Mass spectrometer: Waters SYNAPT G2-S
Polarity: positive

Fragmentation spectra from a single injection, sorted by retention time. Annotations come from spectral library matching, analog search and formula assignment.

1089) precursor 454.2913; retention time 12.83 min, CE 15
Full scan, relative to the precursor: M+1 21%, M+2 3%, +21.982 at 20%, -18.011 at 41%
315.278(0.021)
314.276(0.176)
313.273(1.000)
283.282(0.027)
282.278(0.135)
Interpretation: [M+H]+ of LPE 16:0, C21H44NO7P (rule-based lipid annotation).
Peak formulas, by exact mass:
m/z 282.278 C18H36NO+ loss of C3H9O6P
m/z 313.273 C19H37O3+ loss of C2H8NO4P

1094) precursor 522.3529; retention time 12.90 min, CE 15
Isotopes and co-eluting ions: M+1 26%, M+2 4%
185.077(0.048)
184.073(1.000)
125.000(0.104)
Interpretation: Composition C26H53NO7P+; not identified further.
Peak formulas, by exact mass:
m/z 125.000 C2H6O4P+
m/z 184.073 C5H15NO4P+

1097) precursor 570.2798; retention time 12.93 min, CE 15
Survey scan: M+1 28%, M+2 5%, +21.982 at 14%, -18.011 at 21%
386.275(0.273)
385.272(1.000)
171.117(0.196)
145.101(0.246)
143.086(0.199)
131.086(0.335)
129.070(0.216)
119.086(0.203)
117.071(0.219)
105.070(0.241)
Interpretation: Tentative: LPS 22:6 (C28H44NO9P, [M+H]+).
Peak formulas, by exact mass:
m/z 105.070 C8H9+
m/z 117.071 C9H9+
m/z 119.086 C9H11+
m/z 129.070 C10H9+
m/z 131.086 C10H11+
m/z 143.086 C11H11+
m/z 145.101 C11H13+
m/z 171.117 C13H15+

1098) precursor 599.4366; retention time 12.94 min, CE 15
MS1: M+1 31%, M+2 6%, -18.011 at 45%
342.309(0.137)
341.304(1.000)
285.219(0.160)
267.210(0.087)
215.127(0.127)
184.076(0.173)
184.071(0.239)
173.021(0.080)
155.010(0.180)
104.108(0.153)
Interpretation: Unknown.

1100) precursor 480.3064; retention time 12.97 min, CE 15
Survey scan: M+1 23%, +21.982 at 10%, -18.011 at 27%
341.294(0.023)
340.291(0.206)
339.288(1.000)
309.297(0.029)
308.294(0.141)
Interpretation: Level 3: LPE 18:1 | C23H46NO7P | [M+H]+.
Peak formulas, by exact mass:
m/z 308.294 C20H38NO+ loss of C3H9O6P
m/z 339.288 C21H39O3+ loss of C2H8NO4P

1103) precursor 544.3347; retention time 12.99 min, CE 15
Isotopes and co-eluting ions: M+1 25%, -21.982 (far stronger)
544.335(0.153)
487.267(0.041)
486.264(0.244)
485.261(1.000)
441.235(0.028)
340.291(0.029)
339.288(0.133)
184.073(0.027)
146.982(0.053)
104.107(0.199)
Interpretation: Likely formula C26H52NO7P ([M+Na]+, ion C26H52NNaO7P+). Likely class: Glycerophospholipids.
Peak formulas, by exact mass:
m/z 104.107 C5H14NO+
m/z 146.982 C2H5NaO4P+
m/z 485.261 C23H43NaO7P+ loss of C3H9N
m/z 544.335 C26H52NNaO7P+ (precursor)

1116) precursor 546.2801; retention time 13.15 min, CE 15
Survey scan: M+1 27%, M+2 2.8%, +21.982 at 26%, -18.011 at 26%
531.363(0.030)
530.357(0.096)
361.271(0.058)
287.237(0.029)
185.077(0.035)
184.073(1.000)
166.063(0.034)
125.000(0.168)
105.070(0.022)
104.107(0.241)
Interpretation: Likely formula C26H44NO9P ([M+H]+, ion C26H45NO9P+). Likely class: Glycerophospholipids.
Peak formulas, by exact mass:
m/z 104.107 C5H14NO+
m/z 125.000 C2H6O4P+
m/z 184.073 C5H15NO4P+
m/z 361.271 C23H37O3+ loss of C3H8NO6P

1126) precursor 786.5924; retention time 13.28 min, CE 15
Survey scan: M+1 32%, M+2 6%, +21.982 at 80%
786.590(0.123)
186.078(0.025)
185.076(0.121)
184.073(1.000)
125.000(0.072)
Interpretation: Composition C44H85NO8P+; not identified further.
Peak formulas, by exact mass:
m/z 125.000 C2H6O4P+
m/z 184.073 C5H15NO4P+

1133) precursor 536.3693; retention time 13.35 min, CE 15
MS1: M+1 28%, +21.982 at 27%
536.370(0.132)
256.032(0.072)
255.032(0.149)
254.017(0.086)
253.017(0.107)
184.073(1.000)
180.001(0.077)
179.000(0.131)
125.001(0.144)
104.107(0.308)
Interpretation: Lipid: LPC 19:1 (C27H54NO7P, [M+H]+).
Peak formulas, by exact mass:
m/z 104.107 C5H14NO+
m/z 125.001 C2H6O4P+
m/z 184.073 C5H15NO4P+
m/z 536.370 C27H55NO7P+ (precursor)

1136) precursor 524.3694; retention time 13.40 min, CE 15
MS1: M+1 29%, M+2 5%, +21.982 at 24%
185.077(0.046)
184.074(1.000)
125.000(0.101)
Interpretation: Composition C26H55NO7P+; not identified further.
Peak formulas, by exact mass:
m/z 125.000 C2H6O4P+
m/z 184.074 C5H15NO4P+

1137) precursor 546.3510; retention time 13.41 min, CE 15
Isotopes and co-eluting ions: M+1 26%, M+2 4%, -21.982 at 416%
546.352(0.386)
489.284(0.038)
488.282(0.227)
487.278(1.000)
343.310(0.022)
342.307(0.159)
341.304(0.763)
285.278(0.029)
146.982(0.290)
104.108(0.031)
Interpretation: [M+Na]+ of LPC 18:0, C26H54NO7P.
Peak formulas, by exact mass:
m/z 146.982 C2H5NaO4P+
m/z 341.304 C21H41O3+
m/z 487.278 C23H45NaO7P+ loss of C3H9N
m/z 546.352 C26H54NNaO7P+ (precursor)

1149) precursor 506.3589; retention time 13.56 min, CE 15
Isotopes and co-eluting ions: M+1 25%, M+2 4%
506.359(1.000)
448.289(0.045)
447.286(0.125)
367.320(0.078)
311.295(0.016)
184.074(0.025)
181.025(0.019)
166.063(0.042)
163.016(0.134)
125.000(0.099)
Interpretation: Tentative: LPC O-18:2 (C26H52NO6P, [M+H]+). The chain is known only by its carbons and double bonds.
Peak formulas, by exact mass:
m/z 125.000 C2H6O4P+
m/z 163.016 C5H8O4P+
m/z 184.074 C5H15NO4P+
m/z 447.286 C23H44O6P+ loss of C3H9N
m/z 506.359 C26H53NO6P+ (precursor)
